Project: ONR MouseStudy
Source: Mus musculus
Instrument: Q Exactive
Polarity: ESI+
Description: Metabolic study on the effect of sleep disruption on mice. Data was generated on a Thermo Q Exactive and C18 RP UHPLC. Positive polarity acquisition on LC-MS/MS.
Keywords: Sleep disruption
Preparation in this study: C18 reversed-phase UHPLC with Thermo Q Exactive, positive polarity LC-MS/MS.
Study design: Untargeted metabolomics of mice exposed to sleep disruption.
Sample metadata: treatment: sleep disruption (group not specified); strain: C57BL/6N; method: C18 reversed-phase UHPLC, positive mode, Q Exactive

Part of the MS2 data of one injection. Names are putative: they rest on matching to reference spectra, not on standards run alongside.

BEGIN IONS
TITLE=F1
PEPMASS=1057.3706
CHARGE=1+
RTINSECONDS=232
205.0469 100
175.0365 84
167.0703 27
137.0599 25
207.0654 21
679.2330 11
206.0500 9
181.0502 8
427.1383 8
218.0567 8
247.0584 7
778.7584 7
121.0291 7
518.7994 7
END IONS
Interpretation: Unassigned.

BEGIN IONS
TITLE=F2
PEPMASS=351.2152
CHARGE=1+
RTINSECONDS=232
351.2144 100 precursor
287.1999 35 C19H27O2+ (CH2O2 + H2O lost)
233.1536 33 C15H21O2+
269.1898 29 C19H25O+ (CH6O4 lost)
333.2052 25 C20H29O4+ (H2O lost)
305.2104 21 C19H29O3+ (CH2O2 lost)
173.1323 21 C13H17+
121.1011 17 C9H13+
217.1589 17 C15H21O+
109.1012 14 C8H13+
201.1636 14 C15H21+
315.1956 12 C20H27O3+ (2 H2O lost)
133.1011 12 C10H13+
199.1481 11 C15H19+
END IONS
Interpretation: The ion is C20H31O5+.

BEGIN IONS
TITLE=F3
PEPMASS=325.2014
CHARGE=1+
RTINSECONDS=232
231.1744 100 C16H23O+ (C2H6O4 lost)
213.1636 66 C16H21+
249.1845 53 C16H25O2+ (C2H4O3 lost)
105.0699 38 C8H9+
289.1792 29 C18H25O3+ (2 H2O lost)
95.0855 25 C7H11+
107.0854 24 C8H11+
309.2043 23
123.0804 23 C8H11O+
131.0856 22 C10H11+
145.1010 22 C11H13+
151.0753 21 C9H11O2+
81.0700 21 C6H9+
71.0859 20 C5H11+
END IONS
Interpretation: The ion is C18H29O5+.

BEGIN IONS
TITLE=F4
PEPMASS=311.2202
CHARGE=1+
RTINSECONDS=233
275.1999 100 C18H27O2+ (2 H2O lost)
293.2099 86 C18H29O3+ (H2O lost)
81.0702 83 C6H9+
95.0856 69 C7H11+
93.0700 64 C7H9+
67.0546 60 C5H7+
107.0857 54 C8H11+
121.1011 51 C9H13+
125.0962 50 C8H13O+
119.0856 46 C9H11+
109.1011 42 C8H13+
83.0857 42 C6H11+
133.1015 42 C10H13+
57.0704 42 C4H9+
END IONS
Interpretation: The ion is C18H31O4+.

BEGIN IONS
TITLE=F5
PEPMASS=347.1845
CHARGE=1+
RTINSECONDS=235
329.1745 100 C20H25O4+ (H2O lost)
347.1836 60 precursor
201.0909 37 C13H13O2+
330.1778 25
283.1687 10 C19H23O2+ (CH2O2 + H2O lost)
301.1794 8 C19H25O3+ (CH2O2 lost)
269.1896 6 C19H25O+ (CH2O4 lost)
202.0943 6
81.0701 5 C6H9+
227.1069 5 C15H15O2+
93.0699 4 C7H9+
107.0856 4 C8H11+
329.2077 4
95.0856 4 C7H11+
END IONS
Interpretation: The ion is C20H27O5+. Likely class: Prenol lipids.

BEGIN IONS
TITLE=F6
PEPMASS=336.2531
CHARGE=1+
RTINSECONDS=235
273.2212 100 C19H29O+ (CH5NO2 lost)
319.2260 96 C20H31O3+ (NH3 lost)
301.2151 87 C20H29O2+ (H2O + NH3 lost)
271.2052 72 C19H27O+ (CH7NO2 lost)
123.1168 58 C9H15+
255.2107 55 C19H27+ (CH7NO3 lost)
109.1012 50 C8H13+
201.1638 50 C15H21+
317.2107 47
289.2152 42 C19H29O2+ (CH5NO lost)
127.0754 41 C7H11O2+
159.1169 41 C12H15+
133.1012 40 C10H13+
253.1949 39 C19H25+ (CH9NO3 lost)
END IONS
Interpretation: The ion is C20H34NO3+.

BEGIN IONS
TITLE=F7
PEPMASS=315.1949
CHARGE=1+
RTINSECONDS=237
297.1843 100 C20H25O2+ (H2O lost)
269.1897 51 C19H25O+ (CH2O2 lost)
251.1793 34 C19H23+ (CH2O2 + H2O lost)
315.1952 33 precursor
298.1877 24
211.1481 18 C16H19+
195.1168 17 C15H15+
59.0496 12 C3H7O+
270.1931 12
157.1013 9 C12H13+
252.1827 7
155.0856 7 C12H11+
175.1118 6 C12H15O+
131.0855 5 C10H11+
END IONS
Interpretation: The ion is C20H27O3+. Likely class: Prenol lipids.

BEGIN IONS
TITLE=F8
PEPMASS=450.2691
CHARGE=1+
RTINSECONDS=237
245.1382 100 C12H21O5+
227.1278 81 C12H19O4+
189.1120 57 C9H17O4+
125.0961 52 C8H13O+
97.1012 31 C7H13+
415.2325 27 C21H35O8+ (H2O + NH3 lost)
246.1414 14
171.1015 13 C9H15O3+
397.2215 12 C21H33O7+ (2 H2O + NH3 lost)
228.1314 11
107.0855 9 C8H11+
83.0857 9 C6H11+
416.2357 8
190.1152 6
END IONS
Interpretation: Ion formula probably C21H40NO9+.

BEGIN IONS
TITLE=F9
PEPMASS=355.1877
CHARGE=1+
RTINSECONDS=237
337.1771 100 C20H26NaO3+ (H2O lost)
355.1881 59 precursor
338.1803 24
297.1843 5 C20H25O2+ (H3NaO2 lost)
315.1947 3
251.1793 2
269.1889 2
321.2049 1
353.1433 1
293.1666 1
95.0852 1
253.1937 1
171.1162 1
291.1953 1
END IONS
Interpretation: C20H28NaO4+; most likely C20H28O4 as [M+Na]+. No structure assigned.
Structure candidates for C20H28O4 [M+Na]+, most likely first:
CC(C)(O)c1ccc2c(c1)C(O)CC1C(C)(C(=O)O)CCCC21C (9%)
Horminone, CC(C)C1=C(O)C2=C(C(=O)C1=O)C1(C)CCCC(C)(C)C1CC2O (6%)
Jatrointelone L from S.guyanensis, CC1CC2C(CCC3(C)OC3C3=C(C1=O)C(O)C(C)C3=O)C2(C)C (4%)
none of these (81%)

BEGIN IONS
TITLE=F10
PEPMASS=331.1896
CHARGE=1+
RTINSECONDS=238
203.1065 100 C13H15O2+
331.1897 87 precursor
297.1841 44
315.1949 21
269.1895 15 C19H25O+ (CH2O3 lost)
251.1791 15 C19H23+ (CH4O4 lost)
204.1100 14
59.0496 9 C3H7O+
313.1790 8 C20H25O3+ (H2O lost)
145.0647 7 C10H9O+
171.0804 7 C12H11O+
215.1067 7 C14H15O2+
267.1739 7 C19H23O+ (CH2O2 + H2O lost)
285.1839 6 C19H25O2+ (CH2O2 lost)
END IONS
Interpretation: The ion is C20H27O4+. Likely class: Prenol lipids.

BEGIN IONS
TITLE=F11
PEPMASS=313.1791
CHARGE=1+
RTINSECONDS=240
313.1791 100 precursor
159.0805 71 C11H11O+
185.0961 38 C13H13O+
267.1740 10 C19H23O+ (CH2O2 lost)
160.0838 8
157.1012 7 C12H13+
186.0995 6
211.1117 5 C15H15O+
252.1505 4
145.0648 4 C10H9O+
197.0961 3 C14H13O+
268.1774 2
107.0855 2
95.0855 2
END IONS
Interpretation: The ion is C20H25O3+. Likely class: Prenol lipids.

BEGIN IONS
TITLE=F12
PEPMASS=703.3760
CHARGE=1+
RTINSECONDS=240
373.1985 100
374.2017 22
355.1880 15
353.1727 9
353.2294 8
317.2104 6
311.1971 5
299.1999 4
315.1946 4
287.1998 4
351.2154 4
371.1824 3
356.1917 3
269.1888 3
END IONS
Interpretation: No annotation.

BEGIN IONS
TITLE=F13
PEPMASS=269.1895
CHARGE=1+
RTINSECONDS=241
269.1898 100 precursor
197.1324 36 C15H17+ (C4H8O lost)
251.1797 15 C19H23+ (H2O lost)
150.0550 14
183.1167 13 C14H15+ (C5H10O lost)
171.1168 11 C13H15+ (C6H10O lost)
209.1326 10 C16H17+ (C3H8O lost)
213.1278 10 C15H17O+ (C4H8 lost)
227.1431 10 C16H19O+ (C3H6 lost)
211.1479 8 C16H19+ (C3H6O lost)
198.1362 7
195.1170 7 C15H15+ (C4H10O lost)
95.0856 7 C7H11+
155.0857 7 C12H11+
END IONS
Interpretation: The ion is C19H25O+. Possibly an in-source product of F7.

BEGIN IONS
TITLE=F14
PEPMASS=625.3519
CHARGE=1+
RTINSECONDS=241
313.1790 100 C20H25O3+
185.0961 74 C13H13O+
314.1826 20
267.1739 9 C19H23O+
186.0995 9
197.0961 5 C14H13O+
211.1121 5 C15H15O+
145.0648 2
171.1164 2
447.3453 1
268.1776 1
END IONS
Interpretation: The ion is C40H49O6+.

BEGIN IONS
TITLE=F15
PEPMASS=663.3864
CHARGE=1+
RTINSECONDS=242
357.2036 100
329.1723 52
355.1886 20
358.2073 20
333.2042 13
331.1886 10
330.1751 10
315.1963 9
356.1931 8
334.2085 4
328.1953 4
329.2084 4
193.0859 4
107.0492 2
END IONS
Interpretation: No confident match or formula.

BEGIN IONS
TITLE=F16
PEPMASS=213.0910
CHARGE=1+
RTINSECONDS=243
135.0441 100 C8H7O2+ (C6H6 lost)
213.0911 93 precursor
107.0492 39 C7H7O+
91.0543 11 C7H7+
136.0475 9
167.0856 9 C13H11+ (CH2O2 lost)
121.0285 7 C7H5O2+ (C7H8 lost)
103.0543 7 C8H7+
195.0804 5 C14H11O+ (H2O lost)
109.0285 3
177.0697 3
108.0525 3
129.0699 2
143.0858 2
END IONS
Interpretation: The ion is C14H13O2+.

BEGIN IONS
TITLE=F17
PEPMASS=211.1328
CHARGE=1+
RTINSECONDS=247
81.0337 100 C5H5O+
193.1224 60 C12H17O2+ (H2O lost)
83.0857 49 C6H11+
95.0492 41 C6H7O+
83.0494 32 C5H7O+
211.1323 27 precursor
175.1119 27 C12H15O+ (2 H2O lost)
81.0701 25 C6H9+
91.0543 24 C7H7+
157.1014 24 C12H13+ (3 H2O lost)
147.1170 22 C11H15+ (CH2O2 + H2O lost)
119.0856 22 C9H11+ (C3H8O3 lost)
111.0805 19 C7H11O+
105.0700 19 C8H9+
END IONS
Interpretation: The ion is C12H19O3+.

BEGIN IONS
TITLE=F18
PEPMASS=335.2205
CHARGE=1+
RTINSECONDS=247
317.2106 100 C20H29O3+ (H2O lost)
335.2203 96 precursor
201.1638 90 C15H21+
271.2053 85 C19H27O+ (CH2O2 + H2O lost)
253.1952 49 C19H25+ (CH6O4 lost)
299.2004 30 C20H27O2+ (2 H2O lost)
149.0964 28 C10H13O+
145.1013 27 C11H13+
318.2137 27
109.1013 25 C8H13+
173.1326 25 C13H17+
121.1012 23 C9H13+
289.2152 22 C19H29O2+ (CH2O2 lost)
123.1168 21 C9H15+
END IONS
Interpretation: C20H31O4+; most likely C20H30O4 as [M+H]+. No structure assigned. Likely class: Prenol lipids.
Structure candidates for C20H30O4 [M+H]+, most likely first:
C=CC1(C)CC(O)C2(CCC3C(C)(C(=O)O)CCCC3(C)C2=O)C1 (9%)
8alpha-8-Hydroxy-12-oxo-13-abieten-18-oic acid, CC(C)C1=CC2(O)CCC3C(C)(C(=O)O)CCCC3(C)C2CC1=O (7%)
none of these (84%)

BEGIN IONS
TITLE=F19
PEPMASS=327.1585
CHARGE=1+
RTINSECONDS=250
299.1636 100 C19H23O3+ (CO lost)
281.1532 74 C19H21O2+ (CH2O2 lost)
327.1579 64 precursor
223.1120 42 C16H15O+
300.1667 22
59.0496 21 C3H7O+
283.1686 19 C19H23O2+ (CO2 lost)
282.1568 15
224.1155 8
225.1277 7 C16H17O+
263.1425 6 C19H19O+ (CH2O2 + H2O lost)
95.0854 6 C7H11+
107.0856 6 C8H11+
291.1947 6
END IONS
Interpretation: The ion is C20H23O4+.

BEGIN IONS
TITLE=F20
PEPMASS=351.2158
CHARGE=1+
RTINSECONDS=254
287.2000 100 C19H27O2+ (CH2O2 + H2O lost)
317.2107 82
351.2147 77 precursor
209.1168 67 C12H17O3+
217.1588 66 C15H21O+
269.1897 57 C19H25O+ (CH6O4 lost)
199.1481 52 C15H19+
271.2051 35 C19H27O+ (CH4O4 lost)
173.1326 35 C13H17+
251.1796 34 C19H23+
333.2055 34 C20H29O4+ (H2O lost)
259.2054 33 C18H27O+ (C2H4O4 lost)
123.1168 27 C9H15+
288.2034 26
END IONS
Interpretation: The ion is C20H31O5+.

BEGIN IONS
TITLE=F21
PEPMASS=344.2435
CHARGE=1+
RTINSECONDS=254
240.2321 100 C15H30NO+
109.1013 58 C8H13+
95.0856 48 C7H11+
313.1065 48
291.1952 43 C18H27O3+ (2 H2O + NH3 lost)
93.0700 35 C7H9+
67.0546 34 C5H7+
299.1634 33
107.0855 32 C8H11+
81.0701 28 C6H9+
155.1068 27 C9H15O2+
71.0858 26 C5H11+
119.0857 25 C9H11+
137.0962 25 C9H13O+
END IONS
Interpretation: The ion is C18H34NO5+.

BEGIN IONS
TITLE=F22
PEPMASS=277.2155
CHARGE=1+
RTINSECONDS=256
277.2157 100 precursor
135.1168 47 C10H15+
93.0700 45 C7H9+
107.0855 41 C8H11+
121.1011 40 C9H13+
81.0701 38 C6H9+
79.0545 29 C6H7+
95.0855 29 C7H11+
67.0546 27 C5H7+
149.1325 24 C11H17+
109.1013 21 C8H13+
231.1743 21 C16H23O+ (C2H6O lost)
147.1169 19 C11H15+
123.0805 16 C8H11O+
END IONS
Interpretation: The ion is C18H29O2+. Likely class: Fatty Acyls.

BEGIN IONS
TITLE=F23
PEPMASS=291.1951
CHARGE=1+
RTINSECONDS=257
291.1946 100 precursor
273.1847 75 C18H25O2+ (H2O lost)
57.0340 64 C3H5O+
121.1012 56 C9H13+
123.0804 51 C8H11O+
119.0856 45 C9H11+
81.0701 43 C6H9+
147.0804 39 C10H11O+
91.0543 39 C7H7+
109.0647 39 C7H9O+
231.1741 39 C16H23O+ (C2H4O2 lost)
131.0855 39 C10H11+
145.1012 39 C11H13+
105.0700 38 C8H9+
END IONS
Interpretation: The ion is C18H27O3+. Co-elutes with F21, which gives this ion as a fragment: possibly formed in the source.

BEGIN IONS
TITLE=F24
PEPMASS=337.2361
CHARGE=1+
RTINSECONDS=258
187.1480 100 C14H19+
301.2151 96 C20H29O2+ (2 H2O lost)
215.1433 73
173.1326 59 C13H17+
337.2353 58 precursor
273.2205 56 C19H29O+ (CH2O2 + H2O lost)
319.2263 51 C20H31O3+ (H2O lost)
123.1167 46 C9H15+
81.0700 42 C6H9+
233.1537 37 C15H21O2+
95.0855 37 C7H11+
145.1012 36 C11H13+
109.1013 36 C8H13+
161.1325 33 C12H17+
END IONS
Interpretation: C20H33O4+; most likely C20H32O4 as [M+H]+. No structure assigned.

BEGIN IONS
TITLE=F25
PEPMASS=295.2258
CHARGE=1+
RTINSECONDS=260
277.2157 100 C18H29O2+ (H2O lost)
67.0546 70 C5H7+
81.0701 57 C6H9+
95.0855 39 C7H11+
109.1012 38 C8H13+
83.0857 38 C6H11+
107.0856 36 C8H11+
93.0699 35 C7H9+
121.1012 33 C9H13+
99.0804 33 C6H11O+
71.0859 32 C5H11+
135.1168 31 C10H15+
97.1012 29 C7H13+
151.1119 27 C10H15O+
END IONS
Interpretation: The ion is C18H31O3+.

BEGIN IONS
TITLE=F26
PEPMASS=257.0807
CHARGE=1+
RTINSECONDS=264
257.0807 100 precursor
153.0183 52 C7H5O4+
131.0492 36 C9H7O+
103.0542 4 C8H7+
154.0217 4
132.0525 4
173.0598 2 C11H9O2+ (C4H4O2 lost)
151.0391 2 C8H7O3+
107.0491 2 C7H7O+
171.0290 2
215.0703 2 C13H11O3+ (C2H2O lost)
179.0339 2 C9H7O4+ (*C1CC(=O)c2c(O)cc(O)cc2O1)
191.0702 1 C11H11O3+ (C4H2O lost)
91.0543 1
END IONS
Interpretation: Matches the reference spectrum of Pinocembrin. Formula C15H12O4, ion [M+H]+, structure O=C1CC(c2ccccc2)Oc2cc(O)cc(O)c21.

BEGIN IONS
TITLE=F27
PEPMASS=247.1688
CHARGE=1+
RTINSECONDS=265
201.1637 100 C15H21+ (CH2O2 lost)
93.0699 49 C7H9+
124.0869 25
121.1012 23 C9H13+
247.1691 21 precursor
145.1012 21 C11H13+
202.1671 18
167.1067 14 C10H15O2+ (C6H8 lost)
81.0701 13 C6H9+
139.1118 11 C9H15O+
159.1169 8 C12H15+ (C4H8O2 lost)
229.1588 5 C16H21O+ (H2O lost)
105.0700 5 C8H9+
182.0958 5
END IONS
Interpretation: The ion is C16H23O2+. May be an in-source fragment.

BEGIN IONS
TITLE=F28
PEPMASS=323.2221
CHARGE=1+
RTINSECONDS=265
173.1326 100 C13H17+
259.2055 95 C18H27O+ (CH2O2 + H2O lost)
241.1951 27 C18H25+ (CH6O4 lost)
305.2097 21 C19H29O3+ (H2O lost)
287.1999 20 C19H27O2+ (2 H2O lost)
260.2086 19
174.1360 17
323.2211 16 precursor
185.1326 11
121.1013 11 C9H13+
277.2155 11 C18H29O2+ (CH2O2 lost)
109.1012 9 C8H13+
95.0855 9 C7H11+
99.0805 8 C6H11O+
END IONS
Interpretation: The ion is C19H31O4+.

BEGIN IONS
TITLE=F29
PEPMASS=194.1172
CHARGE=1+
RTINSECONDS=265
194.1174 100 precursor
135.0441 51 C8H7O2+ (C3H9N lost)
147.1169 47
135.1168 25 C10H15+ (CHNO2 lost)
93.0700 19 C7H9+
58.0656 17
105.0700 15 C8H9+ (C3H7NO2 lost)
161.0597 12
107.0854 10 C8H11+ (C3H5NO2 lost)
177.0548 9
133.0647 9 C9H9O+ (C2H7NO lost)
119.0856 8 C9H11+ (C2H5NO2 lost)
148.1202 7
81.0701 7 C6H9+
END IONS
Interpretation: The ion is C11H16NO2+.

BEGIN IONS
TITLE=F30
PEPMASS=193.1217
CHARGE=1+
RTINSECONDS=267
135.0440 100 C8H7O2+ (C4H10 lost)
147.1168 83 C11H15+ (CH2O2 lost)
161.0598 34
58.0656 31
133.0649 29 C9H9O+ (C3H8O lost)
105.0699 28 C8H9+ (C4H8O2 lost)
193.1217 23 precursor
148.1202 13
119.0857 11 C9H11+ (C3H6O2 lost)
93.0701 10 C7H9+
135.1166 10 C10H15+ (C2H2O2 lost)
165.1275 9 C11H17O+ (CO lost)
133.1014 8 C10H13+ (C2H4O2 lost)
107.0854 7 C8H11+ (C4H6O2 lost)
END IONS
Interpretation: C12H17O2+; most likely C12H16O2 as [M+H]+. No structure assigned.
Structure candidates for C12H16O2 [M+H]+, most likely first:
Senkyunolide A, CCCCC1OC(=O)C2=C1CCC=C2 (37%)
5-methyl-2-oxatricyclo[6.3.1.04,12]dodec-7-en-3-one, CC1CC=C2CCCC3OC(=O)C1C23 (8%)
CCC1(C)C2OC(=O)C3C=CCCC321 (3%)
none of these (52%)

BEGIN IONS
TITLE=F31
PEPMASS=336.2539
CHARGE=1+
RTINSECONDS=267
319.2262 100 C20H31O3+ (NH3 lost)
273.2207 91 C19H29O+ (CH5NO2 lost)
201.1636 72 C15H21+
301.2152 53 C20H29O2+ (H2O + NH3 lost)
255.2104 47 C19H27+ (CH7NO3 lost)
93.0699 26 C7H9+
109.1011 25 C8H13+
320.2296 25
123.1167 24 C9H15+
274.2241 20
247.1689 19 C16H23O2+ (C4H11NO lost)
193.1222 19 C12H17O2+
202.1669 18
302.2187 14
END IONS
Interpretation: C20H34NO3+; most likely C20H30O3 as [M+NH4]+. No structure assigned. Likely class: Prenol lipids.
Structure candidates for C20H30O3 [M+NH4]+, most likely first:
Isosteviol, CC12CCC3C(CCC4C(C)(C(=O)O)CCCC34C)(CC1=O)C2 (45%)
CC(C)C1=CC2(O)CCC3C(C)(C)CCCC34C(=O)OC24CC1 (5%)
none of these (50%)

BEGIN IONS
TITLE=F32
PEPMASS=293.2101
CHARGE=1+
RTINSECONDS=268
293.2103 100 precursor
275.2002 98 C18H27O2+ (H2O lost)
247.1692 90 C16H23O2+ (C2H6O lost)
95.0492 58 C6H7O+
95.0855 56 C7H11+
81.0701 53 C6H9+
107.0855 48 C8H11+
229.1588 45 C16H21O+ (C2H8O2 lost)
137.0960 43 C9H13O+
151.1118 40 C10H15O+
93.0699 39 C7H9+
67.0546 38 C5H7+
149.0962 37 C10H13O+
109.1013 37 C8H13+
END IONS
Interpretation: The ion is C18H29O3+.

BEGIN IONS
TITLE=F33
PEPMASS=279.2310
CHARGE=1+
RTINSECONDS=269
81.0701 100 C6H9+
95.0856 94 C7H11+
67.0547 77 C5H7+
109.1013 47 C8H13+
279.2315 39 precursor
69.0703 29 C5H9+
123.1169 28 C9H15+
121.1013 27 C9H13+
93.0700 24 C7H9+
125.0599 22 C7H9O2+
107.0857 20 C8H11+
135.1169 20 C10H15+
173.1328 17
137.1325 13 C10H17+
END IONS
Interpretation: The ion is C18H31O2+. Likely class: Fatty Acyls.
